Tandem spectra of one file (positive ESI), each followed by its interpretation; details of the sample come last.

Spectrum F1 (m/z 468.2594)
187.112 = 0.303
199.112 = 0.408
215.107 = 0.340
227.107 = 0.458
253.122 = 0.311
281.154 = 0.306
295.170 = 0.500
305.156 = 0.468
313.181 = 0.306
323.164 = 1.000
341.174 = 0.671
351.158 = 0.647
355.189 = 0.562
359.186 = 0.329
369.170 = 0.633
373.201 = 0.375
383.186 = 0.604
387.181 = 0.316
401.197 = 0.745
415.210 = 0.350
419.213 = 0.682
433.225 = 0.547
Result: Likely formula C24H34O8 ([M+NH4]+, ion C24H38NO8+). Confidence 0.96. RT = 556 s.
Peaks:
  m/z 433.225 C24H33O7+ (H2O + NH3 lost)
  m/z 401.197 C23H29O6+ (CH9NO2 lost)
  m/z 387.181 C22H27O6+ (C2H11NO2 lost)
  m/z 383.186 C23H27O5+ (CH11NO3 lost)
  m/z 373.201 C22H29O5+ (C2H9NO3 lost)
  m/z 369.170 C22H25O5+ (C2H13NO3 lost)
  m/z 359.186 C21H27O5+ (C3H11NO3 lost)
  m/z 341.174 C21H25O4+ (C3H13NO4 lost)
  m/z 323.164 C21H23O3+ (C3H15NO5 lost)
  m/z 253.122 C17H17O2+
  m/z 227.107 C15H15O2+
  m/z 215.107 C14H15O2+
  m/z 199.112 C14H15O+
  m/z 187.112 C13H15O+

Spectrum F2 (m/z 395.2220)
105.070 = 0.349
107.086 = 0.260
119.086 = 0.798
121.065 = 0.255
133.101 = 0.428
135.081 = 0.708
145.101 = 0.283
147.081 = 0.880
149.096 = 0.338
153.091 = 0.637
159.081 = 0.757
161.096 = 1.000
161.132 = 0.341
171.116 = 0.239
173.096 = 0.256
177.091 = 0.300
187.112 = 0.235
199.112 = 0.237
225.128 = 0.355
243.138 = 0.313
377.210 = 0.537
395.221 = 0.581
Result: Ion formula C25H31O4+; adduct and structure open. Confidence 1.00. RT = 571 s.
Peaks:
  m/z 395.221 C25H31O4+ precursor
  m/z 243.138 C16H19O2+ (C9H12O2 lost)
  m/z 225.128 C16H17O+ (C9H14O3 lost)
  m/z 199.112 C14H15O+ (C11H16O3 lost)
  m/z 187.112 C13H15O+
  m/z 177.091 C11H13O2+
  m/z 171.116 C13H15+
  m/z 161.132 C12H17+
  m/z 161.096 C11H13O+
  m/z 159.081 C11H11O+
  m/z 153.091 C9H13O2+
  m/z 149.096 C10H13O+
  m/z 147.081 C10H11O+
  m/z 135.081 C9H11O+
  m/z 121.065 C8H9O+
  m/z 119.086 C9H11+
  m/z 107.086 C8H11+
  m/z 105.070 C8H9+

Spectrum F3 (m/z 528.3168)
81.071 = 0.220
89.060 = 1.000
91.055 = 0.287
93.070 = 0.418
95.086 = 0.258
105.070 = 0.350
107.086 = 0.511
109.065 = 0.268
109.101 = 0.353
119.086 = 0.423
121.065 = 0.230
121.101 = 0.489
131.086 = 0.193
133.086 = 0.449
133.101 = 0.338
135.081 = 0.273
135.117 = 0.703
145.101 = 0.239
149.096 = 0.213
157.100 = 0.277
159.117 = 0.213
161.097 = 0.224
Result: Likely formula C27H42O9 ([M+NH4]+, ion C27H46NO9+). Confidence 0.95. RT = 580 s.
Peaks:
  m/z 161.097 C11H13O+
  m/z 159.117 C12H15+
  m/z 149.096 C10H13O+
  m/z 135.117 C10H15+
  m/z 135.081 C9H11O+
  m/z 131.086 C10H11+
  m/z 121.101 C9H13+
  m/z 121.065 C8H9O+
  m/z 119.086 C9H11+
  m/z 109.101 C8H13+
  m/z 109.065 C7H9O+
  m/z 107.086 C8H11+
  m/z 105.070 C8H9+
  m/z 95.086 C7H11+
  m/z 93.070 C7H9+
  m/z 91.055 C7H7+
  m/z 89.060 C4H9O2+
  m/z 81.071 C6H9+

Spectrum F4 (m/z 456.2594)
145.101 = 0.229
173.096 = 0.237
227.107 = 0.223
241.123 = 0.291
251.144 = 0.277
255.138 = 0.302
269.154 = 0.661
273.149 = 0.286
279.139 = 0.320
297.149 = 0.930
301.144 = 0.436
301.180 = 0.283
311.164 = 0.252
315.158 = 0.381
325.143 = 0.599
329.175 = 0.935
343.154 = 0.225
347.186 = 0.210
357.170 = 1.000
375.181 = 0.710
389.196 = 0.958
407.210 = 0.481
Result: Likely formula C23H34O8 ([M+NH4]+, ion C23H38NO8+). Confidence 0.99. RT = 586 s.
Peaks:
  m/z 389.196 C22H29O6+ (CH9NO2 lost)
  m/z 375.181 C21H27O6+ (C2H11NO2 lost)
  m/z 357.170 C21H25O5+ (C2H13NO3 lost)
  m/z 347.186 C20H27O5+ (C3H11NO3 lost)
  m/z 343.154 C20H23O5+ (C3H15NO3 lost)
  m/z 329.175 C20H25O4+ (C3H13NO4 lost)
  m/z 325.143 C20H21O4+ (C3H17NO4 lost)
  m/z 311.164 C20H23O3+ (C3H15NO5 lost)
  m/z 241.123 C16H17O2+
  m/z 227.107 C15H15O2+

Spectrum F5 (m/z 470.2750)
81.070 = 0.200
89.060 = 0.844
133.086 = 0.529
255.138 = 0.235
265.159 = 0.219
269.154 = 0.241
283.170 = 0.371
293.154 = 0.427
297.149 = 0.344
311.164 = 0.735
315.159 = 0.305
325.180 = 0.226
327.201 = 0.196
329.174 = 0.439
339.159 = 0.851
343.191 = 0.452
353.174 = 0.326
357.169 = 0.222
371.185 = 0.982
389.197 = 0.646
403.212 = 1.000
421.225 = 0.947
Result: Likely formula C24H36O8 ([M+NH4]+, ion C24H40NO8+). Confidence 0.99. RT = 598 s.
Peaks:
  m/z 403.212 C23H31O6+ (CH9NO2 lost)
  m/z 389.197 C22H29O6+ (C2H11NO2 lost)
  m/z 371.185 C22H27O5+ (C2H13NO3 lost)
  m/z 353.174 C22H25O4+ (C2H15NO4 lost)
  m/z 343.191 C21H27O4+ (C3H13NO4 lost)
  m/z 339.159 C21H23O4+ (C3H17NO4 lost)
  m/z 327.201 C14H31O8+ (C10H9N lost)
  m/z 325.180 C21H25O3+ (C3H15NO5 lost)
  m/z 255.138 C17H19O2+
  m/z 89.060 C4H9O2+
  m/z 81.070 C6H9+

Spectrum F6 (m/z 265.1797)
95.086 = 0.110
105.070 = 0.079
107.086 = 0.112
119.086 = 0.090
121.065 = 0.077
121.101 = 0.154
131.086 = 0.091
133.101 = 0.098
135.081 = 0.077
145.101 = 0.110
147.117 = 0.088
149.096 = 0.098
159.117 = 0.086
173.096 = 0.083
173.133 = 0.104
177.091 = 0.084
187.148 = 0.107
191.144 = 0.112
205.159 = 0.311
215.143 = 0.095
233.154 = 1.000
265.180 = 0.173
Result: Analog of 9a-hydroxy-3,4a,5-trimethyl-5,6,7,8,8a,9-hexahydro-4H-benzo[f][1]benzofuran-2-one (CC1=C2CC3(C)C(C)CCCC3CC2(O)OC1=O); mass difference +14.0157, +CH2. So [M+H]+ of C16H24O3. The scaffold is a hypothesis. RT = 612 s.
Peaks:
  m/z 265.180 C16H25O3+ precursor
  m/z 233.154 C15H21O2+ (CH4O lost)
  m/z 215.143 C15H19O+ (CH6O2 lost)
  m/z 205.159 C14H21O+ (C2H4O2 lost)
  m/z 187.148 C14H19+ (C2H6O3 lost)
  m/z 177.091 C11H13O2+ (C5H12O lost)
  m/z 173.133 C13H17+ (C3H8O3 lost)
  m/z 159.117 C12H15+ (C4H10O3 lost)
  m/z 149.096 C10H13O+ (C6H12O2 lost)
  m/z 147.117 C11H15+ (C5H10O3 lost)
  m/z 135.081 C9H11O+ (C7H14O2 lost)
  m/z 131.086 C10H11+ (C6H14O3 lost)
  m/z 121.101 C9H13+ (C7H12O3 lost)
  m/z 121.065 C8H9O+ (C8H16O2 lost)
  m/z 119.086 C9H11+ (C7H14O3 lost)
  m/z 107.086 C8H11+ (C8H14O3 lost)
  m/z 105.070 C8H9+ (C8H16O3 lost)
  m/z 95.086 C7H11+ (C9H14O3 lost)

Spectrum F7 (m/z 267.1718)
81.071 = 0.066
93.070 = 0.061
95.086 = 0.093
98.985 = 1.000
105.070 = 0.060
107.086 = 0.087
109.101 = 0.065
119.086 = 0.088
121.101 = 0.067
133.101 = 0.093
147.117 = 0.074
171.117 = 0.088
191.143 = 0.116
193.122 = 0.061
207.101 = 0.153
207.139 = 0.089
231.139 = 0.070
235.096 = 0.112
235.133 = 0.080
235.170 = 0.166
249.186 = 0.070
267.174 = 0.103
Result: Ion formula C17H24NaO+; adduct and structure open. Another ion of the same compound would help confirm this. Confidence 0.96. RT = 614 s.
Peaks:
  m/z 267.174 C17H24NaO+ precursor
  m/z 191.143 C13H19O+ (C4H5Na lost)
  m/z 171.117 C13H15+ (C4H9NaO lost)
  m/z 147.117 C11H15+ (C6H9NaO lost)
  m/z 121.101 C9H13+ (C8H11NaO lost)
  m/z 119.086 C9H11+ (C8H13NaO lost)
  m/z 109.101 C8H13+ (C9H11NaO lost)
  m/z 107.086 C8H11+ (C9H13NaO lost)
  m/z 105.070 C8H9+ (C9H15NaO lost)
  m/z 95.086 C7H11+ (C10H13NaO lost)
  m/z 93.070 C7H9+ (C10H15NaO lost)
  m/z 81.071 C6H9+ (C11H15NaO lost)

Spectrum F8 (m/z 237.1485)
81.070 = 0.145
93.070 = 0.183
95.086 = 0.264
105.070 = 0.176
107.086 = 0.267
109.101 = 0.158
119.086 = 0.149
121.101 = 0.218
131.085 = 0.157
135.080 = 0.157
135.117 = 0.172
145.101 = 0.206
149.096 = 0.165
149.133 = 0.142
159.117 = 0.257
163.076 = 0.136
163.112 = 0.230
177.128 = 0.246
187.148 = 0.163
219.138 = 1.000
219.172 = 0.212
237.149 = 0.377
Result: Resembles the [M+H]+ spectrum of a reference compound (CC1=C(CCC(C)CC(=O)O)C2(C)CCCC(C)(C)C2C(=O)C1, m/z 321.2424); the precursor differs by -C6H12. So [M+H]+ of C14H20O3. The formula is firmer than the structure. RT = 616 s.
Peaks:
  m/z 237.149 C14H21O3+ precursor
  m/z 219.138 C14H19O2+ (H2O lost)
  m/z 177.128 C12H17O+ (C2H4O2 lost)
  m/z 163.112 C11H15O+ (C3H6O2 lost)
  m/z 163.076 C10H11O2+ (C4H10O lost)
  m/z 159.117 C12H15+ (C2H6O3 lost)
  m/z 149.133 C11H17+ (C3H4O3 lost)
  m/z 149.096 C10H13O+ (C4H8O2 lost)
  m/z 135.117 C10H15+ (C4H6O3 lost)
  m/z 135.080 C9H11O+ (C5H10O2 lost)
  m/z 131.085 C10H11+ (C4H10O3 lost)
  m/z 121.101 C9H13+ (C5H8O3 lost)
  m/z 119.086 C9H11+ (C5H10O3 lost)
  m/z 109.101 C8H13+ (C6H8O3 lost)
  m/z 107.086 C8H11+ (C6H10O3 lost)
  m/z 105.070 C8H9+ (C6H12O3 lost)
  m/z 95.086 C7H11+ (C7H10O3 lost)
  m/z 93.070 C7H9+ (C7H12O3 lost)
  m/z 81.070 C6H9+ (C8H12O3 lost)

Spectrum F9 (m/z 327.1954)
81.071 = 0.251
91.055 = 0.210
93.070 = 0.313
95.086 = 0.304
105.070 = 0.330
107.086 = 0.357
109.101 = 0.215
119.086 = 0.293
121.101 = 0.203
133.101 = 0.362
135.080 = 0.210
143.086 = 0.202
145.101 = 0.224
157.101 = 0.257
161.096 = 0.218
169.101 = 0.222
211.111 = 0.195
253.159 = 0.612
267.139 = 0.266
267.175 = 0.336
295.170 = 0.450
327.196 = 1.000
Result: Ion formula C21H27O3+; adduct and structure open. Confidence 1.00. RT = 624 s.
Peaks:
  m/z 327.196 C21H27O3+ precursor
  m/z 295.170 C20H23O2+ (CH4O lost)
  m/z 267.175 C19H23O+ (C2H4O2 lost)
  m/z 267.139 C18H19O2+ (C3H8O lost)
  m/z 253.159 C18H21O+ (C3H6O2 lost)
  m/z 211.111 C15H15O+ (C6H12O2 lost)
  m/z 169.101 C13H13+ (C8H14O3 lost)
  m/z 161.096 C11H13O+ (C10H14O2 lost)
  m/z 143.086 C11H11+ (C10H16O3 lost)
  m/z 135.080 C9H11O+ (C12H16O2 lost)
  m/z 121.101 C9H13+
  m/z 119.086 C9H11+
  m/z 109.101 C8H13+
  m/z 107.086 C8H11+
  m/z 105.070 C8H9+
  m/z 95.086 C7H11+
  m/z 93.070 C7H9+
  m/z 91.055 C7H7+
  m/z 81.071 C6H9+

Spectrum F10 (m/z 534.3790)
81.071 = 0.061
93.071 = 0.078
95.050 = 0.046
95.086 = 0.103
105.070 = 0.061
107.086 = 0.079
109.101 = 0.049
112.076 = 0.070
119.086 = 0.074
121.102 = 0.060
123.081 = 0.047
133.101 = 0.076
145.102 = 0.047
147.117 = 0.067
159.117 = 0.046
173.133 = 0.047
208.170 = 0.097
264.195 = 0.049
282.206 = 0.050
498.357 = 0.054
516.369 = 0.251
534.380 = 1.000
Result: Ion formula C31H52NO6+; adduct and structure open. Confidence 0.97. RT = 627 s.
Peaks:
  m/z 534.380 C31H52NO6+ precursor
  m/z 516.369 C31H50NO5+ (H2O lost)
  m/z 498.357 C31H48NO4+ (2 H2O lost)
  m/z 264.195 C16H26NO2+
  m/z 208.170 C13H22NO+
  m/z 173.133 C13H17+
  m/z 159.117 C12H15+
  m/z 147.117 C11H15+
  m/z 123.081 C8H11O+
  m/z 121.102 C9H13+
  m/z 119.086 C9H11+
  m/z 112.076 C6H10NO+
  m/z 109.101 C8H13+
  m/z 107.086 C8H11+
  m/z 105.070 C8H9+
  m/z 95.086 C7H11+
  m/z 95.050 C6H7O+
  m/z 93.071 C7H9+
  m/z 81.071 C6H9+

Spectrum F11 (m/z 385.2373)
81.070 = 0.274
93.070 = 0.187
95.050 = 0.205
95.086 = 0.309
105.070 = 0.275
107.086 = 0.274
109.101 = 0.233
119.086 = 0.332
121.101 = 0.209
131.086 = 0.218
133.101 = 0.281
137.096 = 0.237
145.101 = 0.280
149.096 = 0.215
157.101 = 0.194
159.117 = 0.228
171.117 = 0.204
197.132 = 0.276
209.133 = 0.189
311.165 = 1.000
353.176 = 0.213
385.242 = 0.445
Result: Ion formula C24H33O4+; adduct and structure open. Confidence 1.00. RT = 630 s.
Peaks:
  m/z 385.242 C24H33O4+ precursor
  m/z 311.165 C20H23O3+ (C4H10O lost)
  m/z 209.133 C16H17+ (C8H16O4 lost)
  m/z 197.132 C15H17+ (C9H16O4 lost)
  m/z 171.117 C13H15+
  m/z 159.117 C12H15+
  m/z 149.096 C10H13O+
  m/z 137.096 C9H13O+
  m/z 131.086 C10H11+
  m/z 121.101 C9H13+
  m/z 119.086 C9H11+
  m/z 109.101 C8H13+
  m/z 107.086 C8H11+
  m/z 105.070 C8H9+
  m/z 95.086 C7H11+
  m/z 95.050 C6H7O+
  m/z 93.070 C7H9+
  m/z 81.070 C6H9+

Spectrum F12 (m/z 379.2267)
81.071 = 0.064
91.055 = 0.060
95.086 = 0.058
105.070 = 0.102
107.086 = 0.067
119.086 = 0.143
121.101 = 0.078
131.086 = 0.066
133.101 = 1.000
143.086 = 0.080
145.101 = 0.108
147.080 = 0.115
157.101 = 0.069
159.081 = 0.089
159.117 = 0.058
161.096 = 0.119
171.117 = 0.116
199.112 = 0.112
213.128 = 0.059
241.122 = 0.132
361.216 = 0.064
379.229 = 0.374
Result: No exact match. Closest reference: FA 18:4;O ([M+H-H2O]+ 275.2006), shifted by +104.0262 (+C7H4O). That gives C25H31O3+. The link is tentative. RT = 636 s.
Peaks:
  m/z 379.229 C25H31O3+ precursor
  m/z 361.216 C25H29O2+ (H2O lost)
  m/z 241.122 C16H17O2+ (C9H14O lost)
  m/z 213.128 C15H17O+ (C10H14O2 lost)
  m/z 199.112 C14H15O+ (C11H16O2 lost)
  m/z 171.117 C13H15+
  m/z 159.117 C12H15+
  m/z 159.081 C11H11O+
  m/z 143.086 C11H11+
  m/z 131.086 C10H11+
  m/z 121.101 C9H13+
  m/z 119.086 C9H11+
  m/z 107.086 C8H11+
  m/z 105.070 C8H9+
  m/z 95.086 C7H11+
  m/z 91.055 C7H7+
  m/z 81.071 C6H9+

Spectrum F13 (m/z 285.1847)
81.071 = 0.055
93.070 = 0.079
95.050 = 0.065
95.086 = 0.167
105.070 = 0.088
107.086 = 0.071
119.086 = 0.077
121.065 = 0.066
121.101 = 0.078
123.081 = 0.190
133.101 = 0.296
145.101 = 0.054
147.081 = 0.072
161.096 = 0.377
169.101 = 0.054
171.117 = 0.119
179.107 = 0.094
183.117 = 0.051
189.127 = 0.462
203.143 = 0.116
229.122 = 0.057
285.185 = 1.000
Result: Ion formula C19H25O2+; adduct and structure open. Confidence 1.00. RT = 646 s.
Peaks:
  m/z 285.185 C19H25O2+ precursor
  m/z 229.122 C15H17O2+ (C4H8 lost)
  m/z 203.143 C14H19O+ (C5H6O lost)
  m/z 189.127 C13H17O+ (C6H8O lost)
  m/z 183.117 C14H15+ (C5H10O2 lost)
  m/z 179.107 C11H15O2+ (C8H10 lost)
  m/z 171.117 C13H15+ (C6H10O2 lost)
  m/z 169.101 C13H13+ (C6H12O2 lost)
  m/z 161.096 C11H13O+ (C8H12O lost)
  m/z 147.081 C10H11O+ (C9H14O lost)
  m/z 123.081 C8H11O+ (C11H14O lost)
  m/z 121.101 C9H13+ (C10H12O2 lost)
  m/z 121.065 C8H9O+ (C11H16O lost)
  m/z 119.086 C9H11+ (C10H14O2 lost)
  m/z 107.086 C8H11+ (C11H14O2 lost)
  m/z 105.070 C8H9+ (C11H16O2 lost)
  m/z 95.086 C7H11+ (C12H14O2 lost)
  m/z 95.050 C6H7O+ (C13H18O lost)
  m/z 93.070 C7H9+ (C12H16O2 lost)
  m/z 81.071 C6H9+

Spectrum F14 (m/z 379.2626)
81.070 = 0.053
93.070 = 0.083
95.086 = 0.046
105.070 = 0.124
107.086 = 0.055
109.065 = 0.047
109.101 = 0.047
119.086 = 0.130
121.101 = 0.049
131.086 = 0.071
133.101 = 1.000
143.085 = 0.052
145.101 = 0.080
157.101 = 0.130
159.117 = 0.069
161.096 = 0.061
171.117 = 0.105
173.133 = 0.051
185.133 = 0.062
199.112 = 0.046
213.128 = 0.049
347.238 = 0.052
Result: Best ion formula, uncertain: C26H35O2+. Confidence 0.82. RT = 664 s.
Peaks:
  m/z 347.238 C25H31O+ (CH4O lost)
  m/z 213.128 C15H17O+ (C11H18O lost)
  m/z 199.112 C14H15O+ (C12H20O lost)
  m/z 185.133 C14H17+ (C12H18O2 lost)
  m/z 173.133 C13H17+
  m/z 171.117 C13H15+
  m/z 161.096 C11H13O+
  m/z 159.117 C12H15+
  m/z 143.085 C11H11+
  m/z 131.086 C10H11+
  m/z 121.101 C9H13+
  m/z 119.086 C9H11+
  m/z 109.101 C8H13+
  m/z 109.065 C7H9O+
  m/z 107.086 C8H11+
  m/z 105.070 C8H9+
  m/z 95.086 C7H11+
  m/z 93.070 C7H9+
  m/z 81.070 C6H9+

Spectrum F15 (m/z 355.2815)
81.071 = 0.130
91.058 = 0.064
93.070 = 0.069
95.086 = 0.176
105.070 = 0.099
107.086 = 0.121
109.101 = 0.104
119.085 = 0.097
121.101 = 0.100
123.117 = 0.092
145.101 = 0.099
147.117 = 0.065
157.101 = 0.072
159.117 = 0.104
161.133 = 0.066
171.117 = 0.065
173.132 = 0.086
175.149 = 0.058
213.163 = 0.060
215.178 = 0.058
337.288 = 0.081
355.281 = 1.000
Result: Likely formula C19H40O4 ([M+Na]+, ion C19H40NaO4+). Class: Organooxygen compounds. Another ion of the same compound would help confirm this. Confidence 0.91. RT = 667 s.
Peaks:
  m/z 355.281 C19H40NaO4+ precursor
  m/z 175.149 C13H19+ (C6H21NaO4 lost)
  m/z 161.133 C12H17+ (C7H23NaO4 lost)
  m/z 147.117 C11H15+
  m/z 123.117 C9H15+
  m/z 121.101 C9H13+
  m/z 119.085 C9H11+
  m/z 109.101 C8H13+
  m/z 107.086 C8H11+
  m/z 105.070 C8H9+
  m/z 95.086 C7H11+
  m/z 93.070 C7H9+
  m/z 81.071 C6H9+

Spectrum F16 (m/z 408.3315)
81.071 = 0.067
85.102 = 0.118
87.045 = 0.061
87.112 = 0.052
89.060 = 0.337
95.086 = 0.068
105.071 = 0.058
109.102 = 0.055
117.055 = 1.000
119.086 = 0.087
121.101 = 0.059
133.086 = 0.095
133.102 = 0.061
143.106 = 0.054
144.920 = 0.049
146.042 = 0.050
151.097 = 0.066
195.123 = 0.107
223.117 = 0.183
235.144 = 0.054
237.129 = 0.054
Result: Likely formula C21H42O6 ([M+NH4]+, ion C21H46NO6+). Confidence 0.96. RT = 668 s.
Possible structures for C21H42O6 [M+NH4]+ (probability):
  methyl 2-[2-[2-(2-dodecoxyethoxy)ethoxy]ethoxy]acetate, CCCCCCCCCCCCOCCOCCOCCOCC(=O)OC (0.46)
  2-[2-[2-(2-dodecoxyethoxy)ethoxy]ethoxy]ethyl formate, CCCCCCCCCCCCOCCOCCOCCOCCOC=O (0.05)
  other (0.49)
Peaks:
  m/z 195.123 C8H19O5+
  m/z 151.097 C6H15O4+
  m/z 143.106 C8H15O2+
  m/z 121.101 C9H13+
  m/z 119.086 C9H11+
  m/z 117.055 C5H9O3+
  m/z 109.102 C8H13+
  m/z 105.071 C8H9+
  m/z 95.086 C7H11+
  m/z 87.045 C4H7O2+
  m/z 85.102 C6H13+
  m/z 81.071 C6H9+

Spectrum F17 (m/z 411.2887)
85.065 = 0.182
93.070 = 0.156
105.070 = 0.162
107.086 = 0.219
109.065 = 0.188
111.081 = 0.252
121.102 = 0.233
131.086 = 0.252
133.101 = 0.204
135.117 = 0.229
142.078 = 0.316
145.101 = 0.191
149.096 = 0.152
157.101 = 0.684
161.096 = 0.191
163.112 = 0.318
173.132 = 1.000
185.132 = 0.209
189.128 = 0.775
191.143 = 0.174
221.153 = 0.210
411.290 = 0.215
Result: Ion formula C27H39O3+; adduct and structure open. Confidence 1.00. RT = 671 s.
Peaks:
  m/z 411.290 C27H39O3+ precursor
  m/z 191.143 C13H19O+
  m/z 189.128 C13H17O+
  m/z 185.132 C14H17+
  m/z 173.132 C13H17+
  m/z 163.112 C11H15O+
  m/z 161.096 C11H13O+
  m/z 149.096 C10H13O+
  m/z 142.078 C11H10+•
  m/z 135.117 C10H15+
  m/z 131.086 C10H11+
  m/z 121.102 C9H13+
  m/z 111.081 C7H11O+
  m/z 109.065 C7H9O+
  m/z 107.086 C8H11+
  m/z 105.070 C8H9+
  m/z 93.070 C7H9+
  m/z 85.065 C5H9O+

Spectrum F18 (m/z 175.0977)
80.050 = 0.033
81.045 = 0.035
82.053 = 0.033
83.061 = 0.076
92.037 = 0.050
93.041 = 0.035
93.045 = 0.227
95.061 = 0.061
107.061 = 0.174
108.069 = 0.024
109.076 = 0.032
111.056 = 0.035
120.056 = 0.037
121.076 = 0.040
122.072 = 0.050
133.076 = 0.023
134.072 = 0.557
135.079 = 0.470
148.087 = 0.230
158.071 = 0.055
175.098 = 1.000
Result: Ion formula C9H11N4+; adduct and structure open. Confidence 0.97. RT = 771 s.
Peaks:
  m/z 175.098 C9H11N4+ precursor
  m/z 158.071 C9H8N3+ (NH3 lost)
  m/z 148.087 C8H10N3+ (HCN lost)
  m/z 135.079 C7H9N3+•
  m/z 134.072 C7H8N3+ (C2H3N lost)
  m/z 133.076 C8H9N2+ (CH2N2 lost)
  m/z 122.072 C6H8N3+ (C3H3N lost)
  m/z 121.076 C7H9N2+ (C2H2N2 lost)
  m/z 120.056 C6H6N3+ (C3H5N lost)
  m/z 109.076 C6H9N2+ (C3H2N2 lost)
  m/z 107.061 C6H7N2+ (C3H4N2 lost)
  m/z 95.061 C5H7N2+ (C4H4N2 lost)
  m/z 93.045 C5H5N2+ (C4H6N2 lost)
  m/z 83.061 C4H7N2+ (C5H4N2 lost)
  m/z 81.045 C4H5N2+ (C5H6N2 lost)
  m/z 80.050 C5H6N+ (C4H5N3 lost)

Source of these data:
Source given for the study: environmental samples
Instrument: Q Exactive
Preparation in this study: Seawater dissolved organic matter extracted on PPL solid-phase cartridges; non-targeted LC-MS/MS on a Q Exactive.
Extract: PPL solid-phase extraction
Material: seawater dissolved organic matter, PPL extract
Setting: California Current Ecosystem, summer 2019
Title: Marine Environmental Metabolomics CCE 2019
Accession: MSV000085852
